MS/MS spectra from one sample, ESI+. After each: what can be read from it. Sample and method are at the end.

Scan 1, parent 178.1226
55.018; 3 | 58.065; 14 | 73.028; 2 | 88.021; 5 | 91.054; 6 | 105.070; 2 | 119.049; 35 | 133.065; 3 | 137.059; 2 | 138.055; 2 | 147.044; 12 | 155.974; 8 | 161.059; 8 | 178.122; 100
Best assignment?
Composition C11H16NO+; not identified further. Retention 7.4 min.
Ranked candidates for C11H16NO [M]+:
trimethyl(phenacyl)azanium, C[N+](C)(C)CC(=O)c1ccccc1: 0.29
(2-formylphenyl)methyl-trimethylazanium, C[N+](C)(C)Cc1ccccc1C=O: 0.06
none of these: 0.65
Peak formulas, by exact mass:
m/z 178.122 C11H16NO+ precursor
m/z 133.065 C9H9O+ (loss of C2H7N)
m/z 119.049 C8H7O+ (loss of C3H9N)
m/z 105.070 C8H9+ (loss of C3H7NO)
m/z 91.054 C7H7+ (loss of C4H9NO)
m/z 58.065 C3H8N+
m/z 55.018 C3H3O+

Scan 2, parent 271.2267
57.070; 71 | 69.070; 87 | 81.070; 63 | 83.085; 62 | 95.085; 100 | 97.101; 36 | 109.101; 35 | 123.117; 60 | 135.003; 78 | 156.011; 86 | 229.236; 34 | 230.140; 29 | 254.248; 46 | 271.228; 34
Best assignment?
Composition C16H31O3+; not identified further. Retention 7.4 min.
Peak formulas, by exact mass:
m/z 271.228 C16H31O3+ precursor
m/z 123.117 C9H15+
m/z 109.101 C8H13+
m/z 97.101 C7H13+
m/z 95.085 C7H11+
m/z 83.085 C6H11+
m/z 81.070 C6H9+
m/z 69.070 C5H9+
m/z 57.070 C4H9+

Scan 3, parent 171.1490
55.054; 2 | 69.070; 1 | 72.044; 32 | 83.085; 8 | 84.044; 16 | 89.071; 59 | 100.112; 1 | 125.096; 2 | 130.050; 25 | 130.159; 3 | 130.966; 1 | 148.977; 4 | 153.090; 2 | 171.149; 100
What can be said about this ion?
C9H19N2O+; most likely C9H18N2O as [M+H]+. No structure assigned. Retention 7.4 min.
Ranked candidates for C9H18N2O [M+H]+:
3-Cyclohexyl-1,1-dimethylurea, CN(C)C(=O)NC1CCCCC1: 0.14
none of these: 0.86
Peak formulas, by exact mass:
m/z 171.149 C9H19N2O+ precursor
m/z 89.071 C3H9N2O+ (loss of C6H10)
m/z 84.044 C4H6NO+ (loss of C5H13N)
m/z 83.085 C6H11+ (loss of C3H8N2O)
m/z 72.044 C3H6NO+ (loss of C6H13N)

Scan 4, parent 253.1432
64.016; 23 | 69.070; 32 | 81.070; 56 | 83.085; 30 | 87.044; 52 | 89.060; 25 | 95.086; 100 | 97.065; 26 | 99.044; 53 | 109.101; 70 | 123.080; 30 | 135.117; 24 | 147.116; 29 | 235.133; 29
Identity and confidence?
C14H21O4+; most likely C14H20O4 as [M+H]+. No structure assigned. Retention 7.5 min.
Peak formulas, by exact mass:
m/z 235.133 C14H19O3+ (loss of H2O)
m/z 147.116 C11H15+
m/z 135.117 C10H15+
m/z 123.080 C8H11O+
m/z 109.101 C8H13+
m/z 99.044 C5H7O2+
m/z 97.065 C6H9O+
m/z 95.086 C7H11+
m/z 87.044 C4H7O2+
m/z 83.085 C6H11+
m/z 81.070 C6H9+
m/z 69.070 C5H9+

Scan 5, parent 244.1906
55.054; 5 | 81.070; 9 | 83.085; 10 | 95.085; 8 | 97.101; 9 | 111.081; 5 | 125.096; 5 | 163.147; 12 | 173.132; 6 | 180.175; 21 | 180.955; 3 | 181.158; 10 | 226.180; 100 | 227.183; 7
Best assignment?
C13H26NO3+; most likely C13H25NO3 as [M+H]+. No structure assigned. Likely class: Fatty Acyls. Retention 7.5 min.
Ranked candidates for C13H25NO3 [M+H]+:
13-amino-13-oxotridecanoic acid, NC(=O)CCCCCCCCCCCC(=O)O (in silico): 0.21
none of these: 0.79
Peak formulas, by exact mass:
m/z 226.180 C13H24NO2+ (loss of H2O)
m/z 181.158 C12H21O+ (loss of CH5NO2)
m/z 180.175 C12H22N+ (loss of CH2O2 + H2O)
m/z 173.132 C13H17+ (loss of H9NO3)
m/z 163.147 C12H19+ (loss of CH7NO3)
m/z 125.096 C8H13O+
m/z 111.081 C7H11O+
m/z 97.101 C7H13+
m/z 95.085 C7H11+
m/z 83.085 C6H11+
m/z 81.070 C6H9+
m/z 55.054 C4H7+

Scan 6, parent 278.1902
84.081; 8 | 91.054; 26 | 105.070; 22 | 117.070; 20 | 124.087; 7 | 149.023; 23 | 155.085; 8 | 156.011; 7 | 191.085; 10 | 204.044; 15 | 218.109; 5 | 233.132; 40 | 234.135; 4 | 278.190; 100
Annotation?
Composition C20H24N+; not identified further. Likely class: Dibenzocycloheptenes. Retention 7.5 min.
Peak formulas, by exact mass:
m/z 278.190 C20H24N+ precursor
m/z 233.132 C18H17+ (loss of C2H7N)
m/z 218.109 C17H14+•
m/z 191.085 C15H11+ (loss of C5H13N)
m/z 155.085 C12H11+
m/z 117.070 C9H9+
m/z 105.070 C8H9+
m/z 91.054 C7H7+
m/z 84.081 C5H10N+

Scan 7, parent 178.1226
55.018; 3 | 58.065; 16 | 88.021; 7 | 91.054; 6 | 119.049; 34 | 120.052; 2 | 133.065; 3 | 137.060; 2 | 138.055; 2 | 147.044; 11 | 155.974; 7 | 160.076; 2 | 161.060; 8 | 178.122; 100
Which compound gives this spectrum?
Composition C11H16NO+; not identified further. Retention 7.6 min.
Ranked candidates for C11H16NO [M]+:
trimethyl(phenacyl)azanium, C[N+](C)(C)CC(=O)c1ccccc1: 0.29
(2-formylphenyl)methyl-trimethylazanium, C[N+](C)(C)Cc1ccccc1C=O: 0.06
none of these: 0.65
Peak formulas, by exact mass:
m/z 178.122 C11H16NO+ precursor
m/z 133.065 C9H9O+ (loss of C2H7N)
m/z 119.049 C8H7O+ (loss of C3H9N)
m/z 91.054 C7H7+ (loss of C4H9NO)
m/z 58.065 C3H8N+
m/z 55.018 C3H3O+

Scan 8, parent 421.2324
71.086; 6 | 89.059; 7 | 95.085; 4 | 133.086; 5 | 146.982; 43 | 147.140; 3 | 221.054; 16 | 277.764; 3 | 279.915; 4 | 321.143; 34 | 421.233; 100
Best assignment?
C18H39NaO7P+; most likely C18H39O7P as [M+Na]+. No structure assigned. Likely class: Organic phosphoric acids and derivatives. Retention 7.6 min.
Ranked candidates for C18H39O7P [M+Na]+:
Tri(butoxyethyl)phosphate, CCCCOCCOP(=O)(OCCOCCCC)OCCOCCCC: 0.17
none of these: 0.83
Peak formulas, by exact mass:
m/z 421.233 C18H39NaO7P+ precursor
m/z 321.143 C12H27NaO6P+
m/z 221.054 C6H15NaO5P+
m/z 146.982 C2H5NaO4P+
m/z 133.086 C6H13O3+
m/z 95.085 C7H11+
m/z 89.059 C4H9O2+
m/z 71.086 C5H11+

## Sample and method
Instrument: Q Exactive
Method: C18 positive ESI Q Exactive Plus
Run type: standard
Project: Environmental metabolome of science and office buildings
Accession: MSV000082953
